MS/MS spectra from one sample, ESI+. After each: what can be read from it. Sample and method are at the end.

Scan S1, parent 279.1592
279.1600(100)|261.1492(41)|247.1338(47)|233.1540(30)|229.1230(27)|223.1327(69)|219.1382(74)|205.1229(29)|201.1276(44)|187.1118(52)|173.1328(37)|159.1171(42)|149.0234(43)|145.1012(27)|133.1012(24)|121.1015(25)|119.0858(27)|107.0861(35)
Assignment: The ion is C16H23O4+. Estimated probability 1.00. RT 530 s.
Annotated peaks: 279.1600 = C16H23O4+ precursor; 261.1492 = C16H21O3+; 247.1338 = C15H19O3+; 233.1540 = C15H21O2+; 229.1230 = C15H17O2+; 223.1327 = C13H19O3+; 219.1382 = C14H19O2+; 205.1229 = C13H17O2+; 201.1276 = C14H17O+; 187.1118 = C13H15O+; 173.1328 = C13H17+; 159.1171 = C12H15+; 149.0234 = C8H5O3+; 145.1012 = C11H13+; 121.1015 = C9H13+; 119.0858 = C9H11+; 107.0861 = C8H11+

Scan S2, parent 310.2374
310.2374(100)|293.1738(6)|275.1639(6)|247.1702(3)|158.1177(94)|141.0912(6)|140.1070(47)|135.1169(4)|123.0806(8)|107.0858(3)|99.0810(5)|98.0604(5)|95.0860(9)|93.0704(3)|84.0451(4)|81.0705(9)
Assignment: The ion is C18H32NO3+. Estimated probability 0.96. RT 534 s.
Annotated peaks: 310.2374 = C18H32NO3+ precursor; 158.1177 = C8H16NO2+; 141.0912 = C8H13O2+; 140.1070 = C8H14NO+; 135.1169 = C10H15+; 123.0806 = C8H11O+; 99.0810 = C6H11O+; 98.0604 = C5H8NO+; 95.0860 = C7H11+; 81.0705 = C6H9+

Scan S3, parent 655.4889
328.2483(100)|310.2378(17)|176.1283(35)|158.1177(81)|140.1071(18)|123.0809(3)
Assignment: The ion is C36H67N2O8+. Estimated probability 0.99. RT 535 s.
Annotated peaks: 328.2483 = C18H34NO4+; 310.2378 = C18H32NO3+; 176.1283 = C8H18NO3+; 158.1177 = C8H16NO2+; 140.1071 = C8H14NO+

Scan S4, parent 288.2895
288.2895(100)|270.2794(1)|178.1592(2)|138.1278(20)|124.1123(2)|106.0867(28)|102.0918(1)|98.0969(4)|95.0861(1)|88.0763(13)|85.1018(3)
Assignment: The ion is C17H38NO2+. Estimated probability 1.00. RT 536 s.
Annotated peaks: 288.2895 = C17H38NO2+ precursor; 85.1018 = C6H13+

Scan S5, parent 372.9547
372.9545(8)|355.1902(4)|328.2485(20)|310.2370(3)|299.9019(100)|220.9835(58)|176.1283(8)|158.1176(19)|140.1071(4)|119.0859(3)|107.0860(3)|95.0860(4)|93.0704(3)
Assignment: Likely formula C13H14Br2N2O ([M+H]+, ion C13H15Br2N2O+). Likely class: Indoles and derivatives. Estimated probability 0.95. RT 537 s.
Annotated peaks: 372.9545 = C13H15Br2N2O+ precursor; 299.9019 = C10H8Br2N+; 220.9835 = C10H8BrN+•; 140.1071 = C8H14NO+

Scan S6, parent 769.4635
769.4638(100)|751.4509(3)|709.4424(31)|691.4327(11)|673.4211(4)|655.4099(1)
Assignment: Unknown. RT 539 s.

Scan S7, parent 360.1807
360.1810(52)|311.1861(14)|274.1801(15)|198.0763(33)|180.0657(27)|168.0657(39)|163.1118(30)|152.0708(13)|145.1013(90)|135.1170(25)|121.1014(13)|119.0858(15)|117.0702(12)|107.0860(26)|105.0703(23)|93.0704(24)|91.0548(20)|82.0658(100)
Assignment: Likely formula C20H25NO5 ([M+H]+, ion C20H26NO5+). Estimated probability 0.85. RT 543 s.
Annotated peaks: 360.1810 = C20H26NO5+ precursor; 274.1801 = C17H24NO2+; 198.0763 = C9H12NO4+; 180.0657 = C9H10NO3+; 168.0657 = C8H10NO3+; 163.1118 = C11H15O+; 152.0708 = C8H10NO2+; 145.1013 = C11H13+; 135.1170 = C10H15+; 121.1014 = C9H13+; 119.0858 = C9H11+; 117.0702 = C9H9+; 107.0860 = C8H11+; 105.0703 = C8H9+; 93.0704 = C7H9+; 91.0548 = C7H7+; 82.0658 = C5H8N+

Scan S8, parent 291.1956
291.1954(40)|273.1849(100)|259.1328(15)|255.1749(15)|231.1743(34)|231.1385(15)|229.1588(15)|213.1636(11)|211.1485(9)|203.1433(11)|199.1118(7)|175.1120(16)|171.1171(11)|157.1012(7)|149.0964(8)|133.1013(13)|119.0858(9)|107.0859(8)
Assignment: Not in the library, but it fragments like parthenolide (C=C1C(=O)OC2C1CCC(C)=CCCC1(C)OC21) offset by +42.0470 = +C3H6. Formula C18H26O3, [M+H]+. The link is tentative. RT 546 s.
Annotated peaks: 291.1954 = C18H27O3+ precursor; 273.1849 = C18H25O2+; 255.1749 = C18H23O+; 231.1743 = C16H23O+; 231.1385 = C15H19O2+; 213.1636 = C16H21+; 203.1433 = C14H19O+; 175.1120 = C12H15O+; 171.1171 = C13H15+; 157.1012 = C12H13+; 119.0858 = C9H11+; 107.0859 = C8H11+

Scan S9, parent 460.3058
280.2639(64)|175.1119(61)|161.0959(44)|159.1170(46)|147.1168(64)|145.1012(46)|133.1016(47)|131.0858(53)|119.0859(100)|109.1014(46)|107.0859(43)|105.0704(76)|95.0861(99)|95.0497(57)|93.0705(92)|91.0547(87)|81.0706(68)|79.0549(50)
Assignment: The ion is C27H42NO5+. Estimated probability 0.99. RT 549 s.
Annotated peaks: 280.2639 = C18H34NO+; 175.1119 = C12H15O+; 161.0959 = C11H13O+; 159.1170 = C12H15+; 147.1168 = C11H15+; 145.1012 = C11H13+; 131.0858 = C10H11+; 119.0859 = C9H11+; 109.1014 = C8H13+; 107.0859 = C8H11+; 105.0704 = C8H9+; 95.0861 = C7H11+; 95.0497 = C6H7O+; 93.0705 = C7H9+; 91.0547 = C7H7+; 81.0706 = C6H9+; 79.0549 = C6H7+

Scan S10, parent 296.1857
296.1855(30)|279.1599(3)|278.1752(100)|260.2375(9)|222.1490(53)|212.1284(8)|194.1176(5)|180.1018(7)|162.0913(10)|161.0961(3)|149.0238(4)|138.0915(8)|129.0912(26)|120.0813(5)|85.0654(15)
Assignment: The ion is C16H26NO4+. Estimated probability 1.00. RT 551 s.
Annotated peaks: 296.1855 = C16H26NO4+ precursor; 278.1752 = C16H24NO3+; 222.1490 = C13H20NO2+; 212.1284 = C11H18NO3+; 194.1176 = C11H16NO2+; 180.1018 = C10H14NO2+; 162.0913 = C10H12NO+; 149.0238 = C8H5O3+; 138.0915 = C8H12NO+; 129.0912 = C7H13O2+; 120.0813 = C8H10N+; 85.0654 = C5H9O+

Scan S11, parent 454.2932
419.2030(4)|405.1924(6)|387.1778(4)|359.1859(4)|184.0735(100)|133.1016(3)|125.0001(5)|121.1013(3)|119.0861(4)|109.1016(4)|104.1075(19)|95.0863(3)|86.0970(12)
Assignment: [M+H]+ of LPC 13:0, C21H44NO7P (rule-based lipid annotation). Branching and the place of the chain on the backbone are not determined. RT 553 s.
Annotated peaks: 184.0735 = C5H15NO4P+; 125.0001 = C2H6O4P+; 104.1075 = C5H14NO+; 86.0970 = C5H12N+

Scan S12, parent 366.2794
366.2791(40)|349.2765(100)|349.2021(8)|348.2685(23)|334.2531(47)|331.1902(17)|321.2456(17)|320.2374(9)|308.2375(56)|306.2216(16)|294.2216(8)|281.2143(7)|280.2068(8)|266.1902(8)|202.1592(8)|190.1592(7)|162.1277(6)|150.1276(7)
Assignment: Likely formula C25H35NO ([M+H]+, ion C25H36NO+). Estimated probability 0.84. RT 556 s.
Annotated peaks: 366.2791 = C25H36NO+ precursor; 349.2765 = C25H35N+•; 334.2531 = C24H32N+; 321.2456 = C23H31N+•; 320.2374 = C23H30N+; 308.2375 = C22H30N+; 306.2216 = C22H28N+; 280.2068 = C20H26N+; 202.1592 = C14H20N+; 190.1592 = C13H20N+; 162.1277 = C11H16N+; 150.1276 = C10H16N+

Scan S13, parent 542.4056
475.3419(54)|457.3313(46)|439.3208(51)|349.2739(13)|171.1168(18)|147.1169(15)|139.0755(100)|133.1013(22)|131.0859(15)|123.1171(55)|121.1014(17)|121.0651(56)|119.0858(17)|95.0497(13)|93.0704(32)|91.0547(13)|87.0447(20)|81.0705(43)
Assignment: Likely formula C30H52O7 ([M+NH4]+, ion C30H56NO7+). Estimated probability 0.96. RT 558 s.
Annotated peaks: 475.3419 = C29H47O5+; 457.3313 = C29H45O4+; 439.3208 = C29H43O3+; 349.2739 = C22H37O3+; 171.1168 = C13H15+; 147.1169 = C11H15+; 139.0755 = C8H11O2+; 131.0859 = C10H11+; 123.1171 = C9H15+; 121.1014 = C9H13+; 121.0651 = C8H9O+; 119.0858 = C9H11+; 95.0497 = C6H7O+; 93.0704 = C7H9+; 91.0547 = C7H7+; 87.0447 = C4H7O2+; 81.0705 = C6H9+

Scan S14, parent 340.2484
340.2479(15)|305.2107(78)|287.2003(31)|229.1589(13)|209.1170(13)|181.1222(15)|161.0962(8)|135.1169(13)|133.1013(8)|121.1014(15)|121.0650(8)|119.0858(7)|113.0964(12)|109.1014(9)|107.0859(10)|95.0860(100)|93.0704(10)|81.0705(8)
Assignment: Likely formula C19H30O4 ([M+NH4]+, ion C19H34NO4+). Estimated probability 0.99. RT 563 s.
Annotated peaks: 340.2479 = C19H34NO4+ precursor; 229.1589 = C16H21O+; 209.1170 = C12H17O3+; 181.1222 = C11H17O2+; 161.0962 = C11H13O+; 135.1169 = C10H15+; 121.1014 = C9H13+; 121.0650 = C8H9O+; 119.0858 = C9H11+; 113.0964 = C7H13O+; 109.1014 = C8H13+; 107.0859 = C8H11+; 95.0860 = C7H11+; 93.0704 = C7H9+; 81.0705 = C6H9+

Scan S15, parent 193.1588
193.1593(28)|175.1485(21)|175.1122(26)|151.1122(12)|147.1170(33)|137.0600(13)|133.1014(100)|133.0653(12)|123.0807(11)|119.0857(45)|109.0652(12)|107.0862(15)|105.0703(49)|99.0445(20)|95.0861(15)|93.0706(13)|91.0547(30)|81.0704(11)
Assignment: The ion is C13H21O+. Possibly formed in the source. Estimated probability 1.00. RT 563 s.
Annotated peaks: 193.1593 = C13H21O+ precursor; 175.1485 = C13H19+; 151.1122 = C10H15O+; 147.1170 = C11H15+; 123.0807 = C8H11O+; 119.0857 = C9H11+; 109.0652 = C7H9O+; 107.0862 = C8H11+; 105.0703 = C8H9+; 95.0861 = C7H11+; 93.0706 = C7H9+; 91.0547 = C7H7+; 81.0704 = C6H9+

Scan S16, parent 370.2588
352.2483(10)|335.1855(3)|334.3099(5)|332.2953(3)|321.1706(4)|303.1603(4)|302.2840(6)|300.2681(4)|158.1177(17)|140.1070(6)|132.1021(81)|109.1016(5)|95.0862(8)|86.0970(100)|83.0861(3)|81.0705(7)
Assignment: Likely formula C20H35NO5 ([M+H]+, ion C20H36NO5+). Likely class: Carboxylic acids and derivatives. Estimated probability 0.81. RT 564 s.
Annotated peaks: 352.2483 = C20H34NO4+; 158.1177 = C8H16NO2+; 140.1070 = C8H14NO+; 132.1021 = C6H14NO2+; 109.1016 = C8H13+; 95.0862 = C7H11+; 86.0970 = C5H12N+; 81.0705 = C6H9+

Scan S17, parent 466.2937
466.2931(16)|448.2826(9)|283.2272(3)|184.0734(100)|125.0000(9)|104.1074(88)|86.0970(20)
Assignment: Lipid: LPC 14:1 (C22H44NO7P, [M+H]+). RT 569 s.
Annotated peaks: 466.2931 = C22H45NO7P+ precursor; 448.2826 = C22H43NO6P+; 184.0734 = C5H15NO4P+; 125.0000 = C2H6O4P+; 104.1074 = C5H14NO+; 86.0970 = C5H12N+

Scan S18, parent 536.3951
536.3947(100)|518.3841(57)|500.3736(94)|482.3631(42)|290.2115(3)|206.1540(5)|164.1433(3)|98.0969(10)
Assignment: The ion is C31H54NO6+. Estimated probability 0.99. RT 575 s.
Annotated peaks: 536.3947 = C31H54NO6+ precursor; 518.3841 = C31H52NO5+; 500.3736 = C31H50NO4+; 482.3631 = C31H48NO3+; 206.1540 = C13H20NO+; 98.0969 = C6H12N+

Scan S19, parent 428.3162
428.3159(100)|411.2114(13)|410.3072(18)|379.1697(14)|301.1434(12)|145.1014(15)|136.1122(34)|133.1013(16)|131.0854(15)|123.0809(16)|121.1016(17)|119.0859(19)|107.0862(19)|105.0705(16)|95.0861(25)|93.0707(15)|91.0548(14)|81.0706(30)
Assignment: The ion is C27H42NO3+. Estimated probability 1.00. RT 576 s.
Annotated peaks: 428.3159 = C27H42NO3+ precursor; 410.3072 = C27H40NO2+; 145.1014 = C11H13+; 136.1122 = C9H14N+; 131.0854 = C10H11+; 123.0809 = C8H11O+; 121.1016 = C9H13+; 119.0859 = C9H11+; 107.0862 = C8H11+; 105.0705 = C8H9+; 95.0861 = C7H11+; 93.0707 = C7H9+; 91.0548 = C7H7+; 81.0706 = C6H9+

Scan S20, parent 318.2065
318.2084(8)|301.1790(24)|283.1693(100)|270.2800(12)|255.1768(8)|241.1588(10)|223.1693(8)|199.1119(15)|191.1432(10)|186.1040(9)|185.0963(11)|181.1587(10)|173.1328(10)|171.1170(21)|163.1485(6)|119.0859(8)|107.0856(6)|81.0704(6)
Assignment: The ion is C19H28NO3+. Estimated probability 1.00. RT 582 s.
Annotated peaks: 318.2084 = C19H28NO3+ precursor; 283.1693 = C19H23O2+; 241.1588 = C17H21O+; 223.1693 = C14H23O2+; 199.1119 = C14H15O+; 191.1432 = C13H19O+; 185.0963 = C13H13O+; 181.1587 = C12H21O+; 173.1328 = C13H17+; 171.1170 = C13H15+; 163.1485 = C12H19+; 119.0859 = C9H11+; 107.0856 = C8H11+; 81.0704 = C6H9+

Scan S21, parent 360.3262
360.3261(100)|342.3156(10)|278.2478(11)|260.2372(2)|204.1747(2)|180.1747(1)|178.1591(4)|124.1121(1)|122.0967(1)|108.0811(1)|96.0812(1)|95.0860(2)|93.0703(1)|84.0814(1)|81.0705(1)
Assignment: The ion is C24H42NO+. Estimated probability 0.99. RT 585 s.
Annotated peaks: 360.3261 = C24H42NO+ precursor; 342.3156 = C24H40N+; 278.2478 = C18H32NO+; 260.2372 = C18H30N+; 204.1747 = C14H22N+; 180.1747 = C12H22N+; 178.1591 = C12H20N+; 124.1121 = C8H14N+; 122.0967 = C8H12N+; 108.0811 = C7H10N+; 96.0812 = C6H10N+; 95.0860 = C7H11+; 93.0703 = C7H9+; 84.0814 = C5H10N+; 81.0705 = C6H9+

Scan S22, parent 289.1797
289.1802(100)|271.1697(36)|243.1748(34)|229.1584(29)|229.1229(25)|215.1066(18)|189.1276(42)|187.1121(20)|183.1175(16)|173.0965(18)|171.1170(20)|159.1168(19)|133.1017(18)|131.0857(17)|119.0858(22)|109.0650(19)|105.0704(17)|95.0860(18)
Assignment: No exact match. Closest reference: 7-hydroxy-1,4a-dimethyl-9-oxo-7-propan-2-yl-2,3,4,4b,5,6,10,10a-octahydrophenanthrene-1-carboxylic acid, CC(C)C1(O)C=C2C(=O)CC3C(C)(C(=O)O)CCCC3(C)C2CC1 ([M+H-H2O]+ 317.2111), shifted by -28.0313 (-C2H4). Ion formula C18H25O3+. Treat the relationship as a lead only. RT 587 s.
Annotated peaks: 289.1802 = C18H25O3+ precursor; 271.1697 = C18H23O2+; 243.1748 = C17H23O+; 189.1276 = C13H17O+; 187.1121 = C13H15O+; 183.1175 = C14H15+; 173.0965 = C12H13O+; 171.1170 = C13H15+; 159.1168 = C12H15+; 131.0857 = C10H11+; 119.0858 = C9H11+; 105.0704 = C8H9+; 95.0860 = C7H11+

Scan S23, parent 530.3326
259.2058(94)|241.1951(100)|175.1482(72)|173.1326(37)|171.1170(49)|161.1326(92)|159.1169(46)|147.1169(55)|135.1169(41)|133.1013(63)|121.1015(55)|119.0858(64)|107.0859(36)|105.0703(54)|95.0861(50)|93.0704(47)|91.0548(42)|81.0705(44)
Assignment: Likely formula C27H44O9 ([M+NH4]+, ion C27H48NO9+). Estimated probability 0.97. RT 587 s.
Annotated peaks: 259.2058 = C18H27O+; 241.1951 = C18H25+; 175.1482 = C13H19+; 173.1326 = C13H17+; 171.1170 = C13H15+; 161.1326 = C12H17+; 159.1169 = C12H15+; 147.1169 = C11H15+; 135.1169 = C10H15+; 121.1015 = C9H13+; 119.0858 = C9H11+; 107.0859 = C8H11+; 105.0703 = C8H9+; 95.0861 = C7H11+; 93.0704 = C7H9+; 91.0548 = C7H7+; 81.0705 = C6H9+

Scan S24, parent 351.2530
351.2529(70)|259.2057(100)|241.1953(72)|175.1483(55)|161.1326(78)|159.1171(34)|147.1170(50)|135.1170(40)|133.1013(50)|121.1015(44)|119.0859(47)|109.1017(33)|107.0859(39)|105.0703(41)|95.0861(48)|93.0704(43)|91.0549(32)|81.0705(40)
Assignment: The ion is C21H35O4+. Estimated probability 1.00. RT 587 s.
Annotated peaks: 351.2529 = C21H35O4+ precursor; 259.2057 = C18H27O+; 241.1953 = C18H25+; 175.1483 = C13H19+; 161.1326 = C12H17+; 159.1171 = C12H15+; 147.1170 = C11H15+; 135.1170 = C10H15+; 121.1015 = C9H13+; 119.0859 = C9H11+; 109.1017 = C8H13+; 107.0859 = C8H11+; 105.0703 = C8H9+; 95.0861 = C7H11+; 93.0704 = C7H9+; 91.0549 = C7H7+; 81.0705 = C6H9+

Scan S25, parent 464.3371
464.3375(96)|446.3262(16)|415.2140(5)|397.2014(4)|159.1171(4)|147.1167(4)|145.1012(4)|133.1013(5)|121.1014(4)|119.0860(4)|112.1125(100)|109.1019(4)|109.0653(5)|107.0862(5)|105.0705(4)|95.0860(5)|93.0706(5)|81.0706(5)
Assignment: The ion is C27H46NO5+. Likely class: Steroids and steroid derivatives. Estimated probability 0.94. RT 588 s.
Annotated peaks: 464.3375 = C27H46NO5+ precursor; 147.1167 = C11H15+; 145.1012 = C11H13+; 119.0860 = C9H11+; 112.1125 = C7H14N+; 109.0653 = C7H9O+; 107.0862 = C8H11+; 95.0860 = C7H11+; 93.0706 = C7H9+; 81.0706 = C6H9+

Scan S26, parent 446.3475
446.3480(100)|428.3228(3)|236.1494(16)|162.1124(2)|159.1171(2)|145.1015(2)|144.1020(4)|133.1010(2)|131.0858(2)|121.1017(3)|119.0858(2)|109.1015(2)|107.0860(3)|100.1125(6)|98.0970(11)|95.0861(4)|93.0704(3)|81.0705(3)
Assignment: Lipid: LDGTS 14:0 (C24H47NO6, [M+H]+). RT 590 s.
Annotated peaks: 446.3480 = C24H48NO6+ precursor; 236.1494 = C10H22NO5+; 162.1124 = C7H16NO3+; 159.1171 = C12H15+; 145.1015 = C11H13+; 144.1020 = C7H14NO2+; 131.0858 = C10H11+; 121.1017 = C9H13+; 119.0858 = C9H11+; 109.1015 = C8H13+; 107.0860 = C8H11+; 100.1125 = C6H14N+; 98.0970 = C6H12N+; 95.0861 = C7H11+; 93.0704 = C7H9+; 81.0705 = C6H9+

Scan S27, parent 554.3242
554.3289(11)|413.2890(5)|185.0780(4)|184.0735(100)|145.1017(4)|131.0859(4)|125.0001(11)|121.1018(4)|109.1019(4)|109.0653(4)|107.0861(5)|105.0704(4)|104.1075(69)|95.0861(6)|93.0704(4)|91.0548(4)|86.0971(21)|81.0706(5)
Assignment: Lipid: LPC 21:6 (C29H48NO7P, [M+H]+). RT 593 s.
Annotated peaks: 554.3289 = C29H49NO7P+ precursor; 184.0735 = C5H15NO4P+; 125.0001 = C2H6O4P+; 107.0861 = C8H11+; 104.1075 = C5H14NO+; 95.0861 = C7H11+; 93.0704 = C7H9+; 86.0971 = C5H12N+; 81.0706 = C6H9+

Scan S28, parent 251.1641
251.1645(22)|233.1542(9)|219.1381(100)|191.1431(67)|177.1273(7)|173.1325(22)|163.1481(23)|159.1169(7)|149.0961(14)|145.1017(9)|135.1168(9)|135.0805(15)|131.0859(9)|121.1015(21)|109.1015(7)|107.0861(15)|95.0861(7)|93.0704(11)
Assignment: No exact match. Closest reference: Methyl jasmonate, CCC=CCC1C(=O)CCC1CC(=O)OC ([M+H]+ 225.1485), shifted by +26.0157 (+C2H2). Ion C15H23O3+, neutral C15H22O3. The link is tentative. RT 597 s.
Annotated peaks: 251.1645 = C15H23O3+ precursor; 233.1542 = C15H21O2+; 219.1381 = C14H19O2+; 191.1431 = C13H19O+; 177.1273 = C12H17O+; 173.1325 = C13H17+; 159.1169 = C12H15+; 149.0961 = C10H13O+; 145.1017 = C11H13+; 135.1168 = C10H15+; 135.0805 = C9H11O+; 131.0859 = C10H11+; 121.1015 = C9H13+; 109.1015 = C8H13+; 107.0861 = C8H11+; 95.0861 = C7H11+; 93.0704 = C7H9+

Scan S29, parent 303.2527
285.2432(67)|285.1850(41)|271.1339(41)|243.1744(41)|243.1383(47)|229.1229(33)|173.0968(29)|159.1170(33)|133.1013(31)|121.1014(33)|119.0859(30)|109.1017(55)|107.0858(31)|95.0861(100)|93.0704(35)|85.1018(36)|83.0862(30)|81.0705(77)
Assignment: Likely formula C17H34O4 ([M+H]+, ion C17H35O4+). Estimated probability 0.93. RT 600 s.
Annotated peaks: 285.2432 = C17H33O3+; 159.1170 = C12H15+; 121.1014 = C9H13+; 119.0859 = C9H11+; 109.1017 = C8H13+; 107.0858 = C8H11+; 95.0861 = C7H11+; 93.0704 = C7H9+; 85.1018 = C6H13+; 83.0862 = C6H11+; 81.0705 = C6H9+

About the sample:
Source given for the study: environmental samples
MS platform: Q Exactive
Extract: solid-phase extraction, PPL cartridge
Setting: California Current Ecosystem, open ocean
Material: seawater dissolved organic matter
Title: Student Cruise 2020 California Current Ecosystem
